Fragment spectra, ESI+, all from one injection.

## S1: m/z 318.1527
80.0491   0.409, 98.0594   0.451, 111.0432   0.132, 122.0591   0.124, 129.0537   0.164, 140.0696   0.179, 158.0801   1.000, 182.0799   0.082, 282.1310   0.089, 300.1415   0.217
C14H24NO7+; most likely C14H23NO7 as [M+H]+. No structure assigned. It comes off at 1.9 min.
Peaks: 80.0491 = C5H6N+; 98.0594 = C5H8NO+; 111.0432 = C6H7O2+; 122.0591 = C7H8NO+; 129.0537 = C6H9O3+; 140.0696 = C7H10NO2+; 158.0801 = C7H12NO3+; 182.0799 = C9H12NO3+; 282.1310 = C14H20NO5+ (2 H2O lost); 300.1415 = C14H22NO6+ (H2O lost)

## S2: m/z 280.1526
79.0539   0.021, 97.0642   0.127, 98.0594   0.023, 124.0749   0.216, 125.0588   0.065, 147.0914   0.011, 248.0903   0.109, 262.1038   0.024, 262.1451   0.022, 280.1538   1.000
Ion formula C15H22NO4+; adduct and structure open. It comes off at 2.4 min.
Peaks: 79.0539 = C6H7+; 97.0642 = C6H9O+; 98.0594 = C5H8NO+; 124.0749 = C7H10NO+; 125.0588 = C7H9O2+; 280.1538 = precursor

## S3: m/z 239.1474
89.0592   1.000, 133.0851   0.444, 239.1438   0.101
Ion formula C10H23O6+; adduct and structure open. Possibly formed in the source. It comes off at 2.4 min.
Peaks: 89.0592 = C4H9O2+; 133.0851 = C6H13O3+

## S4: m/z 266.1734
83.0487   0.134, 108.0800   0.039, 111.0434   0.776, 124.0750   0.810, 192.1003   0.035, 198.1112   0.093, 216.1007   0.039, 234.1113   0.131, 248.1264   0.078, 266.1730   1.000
Ion formula C15H24NO3+; adduct and structure open. It comes off at 1.6 min.
Peaks: 83.0487 = C5H7O+; 108.0800 = C7H10N+; 111.0434 = C6H7O2+; 124.0750 = C7H10NO+; 192.1003 = C11H14NO2+ (C4H10O lost); 198.1112 = C10H16NO3+ (C5H8 lost); 266.1730 = precursor

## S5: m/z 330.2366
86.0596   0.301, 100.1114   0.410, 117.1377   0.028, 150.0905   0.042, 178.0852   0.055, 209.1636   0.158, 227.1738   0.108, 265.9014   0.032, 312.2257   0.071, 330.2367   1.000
Ion formula C16H32N3O4+; adduct and structure open. It comes off at 1.7 min.
Peaks: 86.0596 = C4H8NO+; 100.1114 = C6H14N+; 117.1377 = C6H17N2+; 150.0905 = C9H12NO+; 178.0852 = C10H12NO2+; 209.1636 = C12H21N2O+; 227.1738 = C12H23N2O2+; 312.2257 = C16H30N3O3+ (H2O lost); 330.2367 = precursor

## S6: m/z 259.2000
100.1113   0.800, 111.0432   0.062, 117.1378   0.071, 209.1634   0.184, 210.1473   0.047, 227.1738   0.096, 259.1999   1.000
C13H27N2O3+; most likely C13H26N2O3 as [M+H]+. No structure assigned. It comes off at 2.5 min.
Peaks: 100.1113 = C6H14N+; 111.0432 = C6H7O2+; 117.1378 = C6H17N2+; 209.1634 = C12H21N2O+ (CH6O2 lost); 210.1473 = C12H20NO2+ (CH7NO lost); 227.1738 = C12H23N2O2+ (CH4O lost); 259.1999 = precursor
Ranked candidates for C13H26N2O3 [M+H]+: methyl 6-(6-aminohexylamino)-6-oxohexanoate, COC(=O)CCCCC(=O)NCCCCCCN (45%); 7-(6-aminohexylamino)-7-oxoheptanoic acid, NCCCCCCNC(=O)CCCCCC(=O)O (18%); none of these (37%)

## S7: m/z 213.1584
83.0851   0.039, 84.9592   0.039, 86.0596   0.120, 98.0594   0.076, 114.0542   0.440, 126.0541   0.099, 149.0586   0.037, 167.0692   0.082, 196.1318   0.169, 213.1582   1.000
Ion formula C11H21N2O2+; adduct and structure open. It comes off at 1.8 min.
Peaks: 83.0851 = C6H11+; 86.0596 = C4H8NO+; 98.0594 = C5H8NO+; 114.0542 = C5H8NO2+ (C6H13N lost); 126.0541 = C6H8NO2+ (C5H13N lost); 196.1318 = C11H18NO2+ (NH3 lost); 213.1582 = precursor

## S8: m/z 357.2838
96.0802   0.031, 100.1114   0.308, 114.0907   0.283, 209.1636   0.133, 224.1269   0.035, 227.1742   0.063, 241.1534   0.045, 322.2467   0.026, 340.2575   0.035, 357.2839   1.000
C18H37N4O3+; most likely C18H36N4O3 as [M+H]+. No structure assigned. It comes off at 2.1 min.
Peaks: 96.0802 = C6H10N+; 100.1114 = C6H14N+; 114.0907 = C6H12NO+; 209.1636 = C12H21N2O+; 227.1742 = C12H23N2O2+; 241.1534 = C12H21N2O3+; 322.2467 = C18H32N3O2+ (H2O + NH3 lost); 340.2575 = C18H34N3O3+ (NH3 lost); 357.2839 = precursor

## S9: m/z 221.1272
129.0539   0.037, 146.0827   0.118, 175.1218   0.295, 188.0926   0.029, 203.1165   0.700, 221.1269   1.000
C12H17N2O2+; most likely C12H16N2O2 as [M+H]+. No structure assigned. It comes off at 1.7 min.
Peaks: 146.0827 = C9H10N2+•; 175.1218 = C11H15N2+ (CH2O2 lost); 203.1165 = C12H15N2O+ (H2O lost); 221.1269 = precursor

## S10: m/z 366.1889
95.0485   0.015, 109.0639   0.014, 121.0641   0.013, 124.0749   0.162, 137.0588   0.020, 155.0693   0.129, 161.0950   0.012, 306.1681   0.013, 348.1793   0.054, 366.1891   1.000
Best ion formula, uncertain: C19H28NO6+. It comes off at 2.4 min.
Peaks: 95.0485 = C6H7O+; 109.0639 = C7H9O+; 121.0641 = C8H9O+; 124.0749 = C7H10NO+; 137.0588 = C8H9O2+; 155.0693 = C8H11O3+; 161.0950 = C11H13O+; 306.1681 = C17H24NO4+ (C2H4O2 lost); 348.1793 = C19H26NO5+ (H2O lost); 366.1891 = precursor

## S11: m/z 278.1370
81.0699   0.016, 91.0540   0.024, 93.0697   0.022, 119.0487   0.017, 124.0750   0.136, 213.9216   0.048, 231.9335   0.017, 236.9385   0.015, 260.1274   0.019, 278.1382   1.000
Ion formula C15H20NO4+; adduct and structure open. It comes off at 2.0 min.
Peaks: 81.0699 = C6H9+; 91.0540 = C7H7+; 93.0697 = C7H9+; 119.0487 = C8H7O+; 124.0750 = C7H10NO+; 260.1274 = C15H18NO3+ (H2O lost); 278.1382 = precursor

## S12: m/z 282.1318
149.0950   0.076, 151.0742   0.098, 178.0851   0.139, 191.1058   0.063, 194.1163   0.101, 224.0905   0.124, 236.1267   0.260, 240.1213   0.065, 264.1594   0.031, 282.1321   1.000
C14H20NO5+; most likely C14H19NO5 as [M+H]+. No structure assigned. It comes off at 1.7 min.
Peaks: 149.0950 = C10H13O+; 151.0742 = C9H11O2+; 178.0851 = C10H12NO2+; 191.1058 = C12H15O2+ (C2H5NO3 lost); 194.1163 = C11H16NO2+ (C3H4O3 lost); 224.0905 = C11H14NO4+ (C3H6O lost); 236.1267 = C13H18NO3+ (CH2O2 lost); 240.1213 = C12H18NO4+ (C2H2O lost); 282.1321 = precursor
Ranked candidates for C14H19NO5 [M+H]+: CC(=O)C=CC=C(C)C1CNC(C(=O)O)C1CC(=O)O (in silico) (22%); none of these (78%)

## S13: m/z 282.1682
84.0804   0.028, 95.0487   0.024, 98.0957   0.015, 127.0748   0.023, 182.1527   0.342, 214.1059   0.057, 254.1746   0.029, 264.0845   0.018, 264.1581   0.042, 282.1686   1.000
Ion formula C15H24NO4+; adduct and structure open. It comes off at 2.1 min.
Peaks: 84.0804 = C5H10N+; 95.0487 = C6H7O+; 98.0957 = C6H12N+; 127.0748 = C7H11O2+; 182.1527 = C11H20NO+; 214.1059 = C10H16NO4+ (C5H8 lost); 264.1581 = C15H22NO3+ (H2O lost); 282.1686 = precursor

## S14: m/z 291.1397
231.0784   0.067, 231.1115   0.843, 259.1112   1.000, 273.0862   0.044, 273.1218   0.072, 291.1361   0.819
Unassigned. It comes off at 2.5 min.

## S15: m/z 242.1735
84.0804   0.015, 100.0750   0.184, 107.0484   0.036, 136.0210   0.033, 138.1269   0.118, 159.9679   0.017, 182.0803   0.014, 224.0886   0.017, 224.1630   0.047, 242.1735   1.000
C13H24NO3+; most likely C13H23NO3 as [M+H]+. No structure assigned. It comes off at 2.4 min.
Peaks: 84.0804 = C5H10N+; 100.0750 = C5H10NO+; 107.0484 = C7H7O+; 138.1269 = C9H16N+; 224.1630 = C13H22NO2+ (H2O lost); 242.1735 = precursor

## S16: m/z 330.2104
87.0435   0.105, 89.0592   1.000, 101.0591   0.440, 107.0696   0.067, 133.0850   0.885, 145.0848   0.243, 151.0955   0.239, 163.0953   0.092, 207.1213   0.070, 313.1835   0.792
C13H32NO8+; most likely C13H28O8 as [M+NH4]+. No structure assigned. It comes off at 2.5 min.
Peaks: 87.0435 = C4H7O2+; 89.0592 = C4H9O2+; 101.0591 = C5H9O2+; 107.0696 = C4H11O3+; 133.0850 = C6H13O3+; 145.0848 = C7H13O3+; 151.0955 = C6H15O4+; 163.0953 = C7H15O4+; 313.1835 = C13H29O8+ (NH3 lost)
Ranked candidates for C13H28O8 [M+NH4]+: OCCOCCOCCOCC(O)COCCOCCO (in silico) (7%); OCCOCCOCCOCCOCC(O)COCCO (in silico) (4%); pentaerythritol ethoxylate (3/4 EO/OH), OCCOCC(COCCO)(COCCO)COCCO (3%); none of these (86%)

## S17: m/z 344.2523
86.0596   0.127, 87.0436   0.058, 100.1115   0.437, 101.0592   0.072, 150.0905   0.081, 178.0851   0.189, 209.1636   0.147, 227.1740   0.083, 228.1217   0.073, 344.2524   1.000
C17H34N3O4+; most likely C17H33N3O4 as [M+H]+. No structure assigned. It comes off at 2.6 min.
Peaks: 86.0596 = C4H8NO+; 87.0436 = C4H7O2+; 100.1115 = C6H14N+; 101.0592 = C5H9O2+; 150.0905 = C9H12NO+; 178.0851 = C10H12NO2+; 209.1636 = C12H21N2O+; 227.1740 = C12H23N2O2+; 228.1217 = C11H18NO4+; 344.2524 = precursor

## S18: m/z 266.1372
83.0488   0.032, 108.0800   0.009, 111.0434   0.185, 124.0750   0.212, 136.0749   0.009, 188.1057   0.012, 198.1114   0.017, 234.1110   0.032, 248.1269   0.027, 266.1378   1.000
Ion formula C14H20NO4+; adduct and structure open. It comes off at 1.6 min.
Peaks: 83.0488 = C5H7O+; 108.0800 = C7H10N+; 111.0434 = C6H7O2+; 124.0750 = C7H10NO+; 136.0749 = C8H10NO+; 188.1057 = C12H14NO+ (C2H6O3 lost); 198.1114 = C10H16NO3+ (C4H4O lost); 234.1110 = C13H16NO3+ (CH4O lost); 248.1269 = C14H18NO3+ (H2O lost); 266.1378 = precursor

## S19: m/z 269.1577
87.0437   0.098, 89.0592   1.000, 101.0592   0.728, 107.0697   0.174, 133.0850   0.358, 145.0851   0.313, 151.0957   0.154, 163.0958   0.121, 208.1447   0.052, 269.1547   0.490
C11H25O7+; most likely C11H24O7 as [M+H]+. No structure assigned. Likely class: Glycerolipids. It comes off at 1.9 min.
Peaks: 87.0437 = C4H7O2+; 89.0592 = C4H9O2+; 101.0592 = C5H9O2+; 107.0697 = C4H11O3+; 133.0850 = C6H13O3+; 145.0851 = C7H13O3+; 151.0957 = C6H15O4+; 163.0958 = C7H15O4+; 269.1547 = precursor
Ranked candidates for C11H24O7 [M+H]+: 1,3-bis[2-(2-hydroxyethoxy)ethoxy]propan-2-ol, OCCOCCOCC(O)COCCOCCO (15%); OCCOCCOCCOCC(O)COCCO (in silico) (8%); OCCOCCOCCOCCOCC(O)CO (8%); 2-[2-[1,3-bis(2-hydroxyethoxy)propan-2-yloxy]ethoxy]ethanol, OCCOCCOC(COCCO)COCCO (4%); none of these (65%)

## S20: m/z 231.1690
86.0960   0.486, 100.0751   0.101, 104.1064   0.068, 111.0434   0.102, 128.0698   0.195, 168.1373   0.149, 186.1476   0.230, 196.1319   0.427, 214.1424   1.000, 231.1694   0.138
C11H23N2O3+; most likely C11H22N2O3 as [M+H]+. No structure assigned. It comes off at 2.1 min.
Peaks: 86.0960 = C5H12N+; 100.0751 = C5H10NO+; 104.1064 = C5H14NO+; 111.0434 = C6H7O2+; 128.0698 = C6H10NO2+; 168.1373 = C10H18NO+ (CH5NO2 lost); 186.1476 = C10H20NO2+ (CH3NO lost); 196.1319 = C11H18NO2+ (H2O + NH3 lost); 214.1424 = C11H20NO3+ (NH3 lost); 231.1694 = precursor
Ranked candidates for C11H22N2O3 [M+H]+: NC(=O)CCCCC(=O)NCCCCCO (in silico) (14%); none of these (86%)

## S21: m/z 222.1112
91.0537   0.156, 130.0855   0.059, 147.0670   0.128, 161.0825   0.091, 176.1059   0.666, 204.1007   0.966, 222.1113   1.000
Ion formula C12H16NO3+; adduct and structure open. It comes off at 2.0 min.
Peaks: 91.0537 = C7H7+; 130.0855 = C6H12NO2+ (C6H4O lost); 147.0670 = C9H9NO+•; 176.1059 = C11H14NO+ (CH2O2 lost); 204.1007 = C12H14NO2+ (H2O lost); 222.1113 = precursor

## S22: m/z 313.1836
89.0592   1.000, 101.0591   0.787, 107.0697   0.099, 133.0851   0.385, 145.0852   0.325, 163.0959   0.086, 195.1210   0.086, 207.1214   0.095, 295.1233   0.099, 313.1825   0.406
C13H29O8+; most likely C13H28O8 as [M+H]+. No structure assigned. It comes off at 2.5 min.
Peaks: 89.0592 = C4H9O2+; 101.0591 = C5H9O2+; 107.0697 = C4H11O3+; 133.0851 = C6H13O3+; 145.0852 = C7H13O3+; 163.0959 = C7H15O4+; 195.1210 = C8H19O5+; 207.1214 = C9H19O5+; 313.1825 = precursor

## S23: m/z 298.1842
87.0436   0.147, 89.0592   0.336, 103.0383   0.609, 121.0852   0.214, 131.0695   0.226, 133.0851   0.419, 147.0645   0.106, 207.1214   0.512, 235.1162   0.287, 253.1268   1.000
C12H28NO7+; most likely C12H24O7 as [M+NH4]+. No structure assigned. It comes off at 2.3 min.
Peaks: 87.0436 = C4H7O2+; 89.0592 = C4H9O2+; 103.0383 = C4H7O3+; 121.0852 = C5H13O3+; 131.0695 = C6H11O3+; 133.0851 = C6H13O3+; 147.0645 = C6H11O4+; 207.1214 = C9H19O5+ (C3H9NO2 lost); 235.1162 = C10H19O6+ (C2H9NO lost); 253.1268 = C10H21O7+ (C2H7N lost)
Ranked candidates for C12H24O7 [M+NH4]+: CCOC(=O)COCCOCCOCCOCCO (48%); none of these (52%)

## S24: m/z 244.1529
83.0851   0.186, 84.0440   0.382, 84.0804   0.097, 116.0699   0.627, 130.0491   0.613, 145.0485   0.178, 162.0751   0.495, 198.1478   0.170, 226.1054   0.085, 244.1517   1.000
Ion formula C12H22NO4+; adduct and structure open. It comes off at 2.6 min.
Peaks: 83.0851 = C6H11+; 84.0440 = C4H6NO+; 84.0804 = C5H10N+; 116.0699 = C5H10NO2+; 130.0491 = C5H8NO3+; 145.0485 = C6H9O4+ (C6H13N lost); 162.0751 = C6H12NO4+ (C6H10 lost); 198.1478 = C11H20NO2+ (CH2O2 lost); 244.1517 = precursor

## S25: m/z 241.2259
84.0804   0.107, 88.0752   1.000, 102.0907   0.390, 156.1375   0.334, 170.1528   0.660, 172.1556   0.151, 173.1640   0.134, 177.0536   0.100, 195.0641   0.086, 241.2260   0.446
Ion formula C14H29N2O+; adduct and structure open. It comes off at 2.1 min.
Peaks: 84.0804 = C5H10N+; 88.0752 = C4H10NO+; 102.0907 = C5H12NO+; 156.1375 = C9H18NO+ (C5H11N lost); 170.1528 = C10H20NO+ (C4H9N lost); 173.1640 = C9H21N2O+ (C5H8 lost); 241.2260 = precursor

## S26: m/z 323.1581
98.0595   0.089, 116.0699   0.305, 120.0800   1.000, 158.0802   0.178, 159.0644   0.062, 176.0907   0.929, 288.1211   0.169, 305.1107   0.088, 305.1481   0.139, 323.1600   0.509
C16H23N2O5+; most likely C16H22N2O5 as [M+H]+. No structure assigned. It comes off at 2.5 min.
Peaks: 98.0595 = C5H8NO+; 116.0699 = C5H10NO2+; 120.0800 = C8H10N+; 158.0802 = C7H12NO3+; 159.0644 = C7H11O4+; 176.0907 = C7H14NO4+; 288.1211 = C16H18NO4+ (H2O + NH3 lost); 305.1481 = C16H21N2O4+ (H2O lost); 323.1600 = precursor

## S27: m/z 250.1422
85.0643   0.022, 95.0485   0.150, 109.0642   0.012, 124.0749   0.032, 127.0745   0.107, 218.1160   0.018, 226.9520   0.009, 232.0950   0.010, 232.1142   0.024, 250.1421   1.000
Ion formula C14H20NO3+; adduct and structure open. It comes off at 2.4 min.
Peaks: 85.0643 = C5H9O+; 95.0485 = C6H7O+; 109.0642 = C7H9O+; 124.0749 = C7H10NO+; 127.0745 = C7H11O2+; 218.1160 = C13H16NO2+ (CH4O lost); 250.1421 = precursor

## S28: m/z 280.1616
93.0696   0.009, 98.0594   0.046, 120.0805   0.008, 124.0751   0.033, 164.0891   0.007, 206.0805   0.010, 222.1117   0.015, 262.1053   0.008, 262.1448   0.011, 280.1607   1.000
C12H23N3NaO3+; most likely C12H23N3O3 as [M+Na]+. No structure assigned. Another ion of the same compound would help confirm this. It comes off at 2.0 min.
Peaks: 93.0696 = C7H9+; 98.0594 = C5H8NO+; 120.0805 = C8H10N+; 124.0751 = C7H10NO+; 280.1607 = precursor

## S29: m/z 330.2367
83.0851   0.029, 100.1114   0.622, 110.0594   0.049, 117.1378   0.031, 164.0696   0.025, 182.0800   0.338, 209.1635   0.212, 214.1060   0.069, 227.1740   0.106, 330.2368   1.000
C16H32N3O4+; most likely C16H31N3O4 as [M+H]+. No structure assigned. Likely class: Carboxylic acids and derivatives. It comes off at 2.1 min.
Peaks: 83.0851 = C6H11+; 100.1114 = C6H14N+; 110.0594 = C6H8NO+; 117.1378 = C6H17N2+; 164.0696 = C9H10NO2+; 209.1635 = C12H21N2O+; 214.1060 = C10H16NO4+; 227.1740 = C12H23N2O2+; 330.2368 = precursor

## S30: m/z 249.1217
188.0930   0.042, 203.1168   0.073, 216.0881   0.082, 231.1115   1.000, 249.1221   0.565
C13H17N2O3+; most likely C13H16N2O3 as [M+H]+. No structure assigned. It comes off at 2.3 min.
Peaks: 203.1168 = C12H15N2O+ (CH2O2 lost); 231.1115 = C13H15N2O2+ (H2O lost); 249.1221 = precursor
Ranked candidates for C13H16N2O3 [M+H]+: Cc1c(N)c(O)c2c(C)c3n(c2c1O)CCC3O (5%); Cc1c(CO)c2c(n1C)C(=O)C=C(N(C)C)C2=O (5%); CC1=C(N2CC2)C(=O)C(CCO)=C(N2CC2)C1=O (3%); none of these (87%)

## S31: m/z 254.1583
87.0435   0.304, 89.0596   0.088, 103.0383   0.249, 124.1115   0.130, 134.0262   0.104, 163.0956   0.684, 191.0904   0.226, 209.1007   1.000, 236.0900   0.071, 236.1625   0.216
C10H24NO6+; most likely C10H20O6 as [M+NH4]+. No structure assigned. It comes off at 1.6 min.
Peaks: 87.0435 = C4H7O2+; 89.0596 = C4H9O2+; 103.0383 = C4H7O3+; 163.0956 = C7H15O4+ (C3H9NO2 lost); 191.0904 = C8H15O5+ (C2H9NO lost); 209.1007 = C8H17O6+ (C2H7N lost)
Ranked candidates for C10H20O6 [M+NH4]+: ethyl 2-[2-[2-(2-hydroxyethoxy)ethoxy]ethoxy]acetate, CCOC(=O)COCCOCCOCCO (23%); none of these (77%)

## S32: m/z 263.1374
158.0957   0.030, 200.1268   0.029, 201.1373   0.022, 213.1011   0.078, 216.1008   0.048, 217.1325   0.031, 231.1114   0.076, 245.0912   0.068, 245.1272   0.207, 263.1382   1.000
Ion formula C14H19N2O3+; adduct and structure open. It comes off at 2.2 min.
Peaks: 158.0957 = C11H12N+; 201.1373 = C13H17N2+ (CH2O3 lost); 213.1011 = C13H13N2O+ (CH6O2 lost); 216.1008 = C13H14NO2+ (CH5NO lost); 217.1325 = C13H17N2O+ (CH2O2 lost); 231.1114 = C13H15N2O2+ (CH4O lost); 245.1272 = C14H17N2O2+ (H2O lost); 263.1382 = precursor

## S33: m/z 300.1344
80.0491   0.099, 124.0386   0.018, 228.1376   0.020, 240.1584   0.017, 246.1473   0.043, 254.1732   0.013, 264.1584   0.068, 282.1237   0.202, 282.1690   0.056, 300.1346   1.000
Ion formula C15H23ClNO3+; adduct and structure open. It comes off at 1.4 min.
Peaks: 80.0491 = C5H6N+; 124.0386 = C6H6NO2+; 228.1376 = C15H18NO+ (H5ClO2 lost); 240.1584 = C13H22NO3+ (C2HCl lost); 246.1473 = C15H20NO2+ (H3ClO lost); 264.1584 = C15H22NO3+ (HCl lost); 282.1237 = C15H21ClNO2+ (H2O lost); 300.1346 = precursor

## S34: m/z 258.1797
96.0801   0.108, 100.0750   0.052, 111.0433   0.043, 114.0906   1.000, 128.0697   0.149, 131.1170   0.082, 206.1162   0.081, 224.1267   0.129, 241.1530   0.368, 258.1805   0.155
Ion formula C12H24N3O3+; adduct and structure open. Likely class: Fatty Acyls. It comes off at 2.0 min.
Peaks: 96.0801 = C6H10N+; 100.0750 = C5H10NO+; 111.0433 = C6H7O2+; 114.0906 = C6H12NO+; 128.0697 = C6H10NO2+; 131.1170 = C6H15N2O+; 241.1530 = C12H21N2O3+ (NH3 lost); 258.1805 = precursor

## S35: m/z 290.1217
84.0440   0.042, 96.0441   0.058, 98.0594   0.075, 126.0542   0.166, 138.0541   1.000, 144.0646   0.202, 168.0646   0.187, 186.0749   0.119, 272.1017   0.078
Ion formula C12H20NO7+; adduct and structure open. Likely class: Organooxygen compounds. It comes off at 2.5 min.
Peaks: 84.0440 = C4H6NO+; 96.0441 = C5H6NO+; 98.0594 = C5H8NO+; 126.0542 = C6H8NO2+; 138.0541 = C7H8NO2+; 144.0646 = C6H10NO3+; 168.0646 = C8H10NO3+; 186.0749 = C8H12NO4+

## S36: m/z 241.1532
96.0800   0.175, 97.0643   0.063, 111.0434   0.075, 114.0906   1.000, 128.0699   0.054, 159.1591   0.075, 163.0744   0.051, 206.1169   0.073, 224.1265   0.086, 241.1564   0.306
Ion formula C12H21N2O3+; adduct and structure open. It comes off at 2.0 min.
Peaks: 96.0800 = C6H10N+; 97.0643 = C6H9O+; 111.0434 = C6H7O2+; 114.0906 = C6H12NO+; 128.0699 = C6H10NO2+; 163.0744 = C10H11O2+ (C2H10N2O lost); 206.1169 = C12H16NO2+ (H2O + NH3 lost); 224.1265 = C12H18NO3+ (NH3 lost)

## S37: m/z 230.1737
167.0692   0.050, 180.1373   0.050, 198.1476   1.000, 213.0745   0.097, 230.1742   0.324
Ion formula C12H24NO3+; adduct and structure open. It comes off at 2.0 min.
Peaks: 180.1373 = C11H18NO+ (CH6O2 lost); 198.1476 = C11H20NO2+ (CH4O lost); 230.1742 = precursor

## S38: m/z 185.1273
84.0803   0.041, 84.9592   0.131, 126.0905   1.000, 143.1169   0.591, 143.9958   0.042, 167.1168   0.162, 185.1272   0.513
C9H17N2O2+; most likely C9H16N2O2 as [M+H]+. No structure assigned. It comes off at 2.2 min.
Peaks: 84.0803 = C5H10N+; 126.0905 = C7H12NO+ (C2H5NO lost); 143.1169 = C7H15N2O+ (C2H2O lost); 167.1168 = C9H15N2O+ (H2O lost); 185.1272 = precursor

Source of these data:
Source given for the study: environmental samples
Instrument: Q Exactive
Extract: PPL solid-phase extraction
Bloom: 3
Material: seawater dissolved organic matter
Setting: BEAST 2018 mesocosm experiment
Data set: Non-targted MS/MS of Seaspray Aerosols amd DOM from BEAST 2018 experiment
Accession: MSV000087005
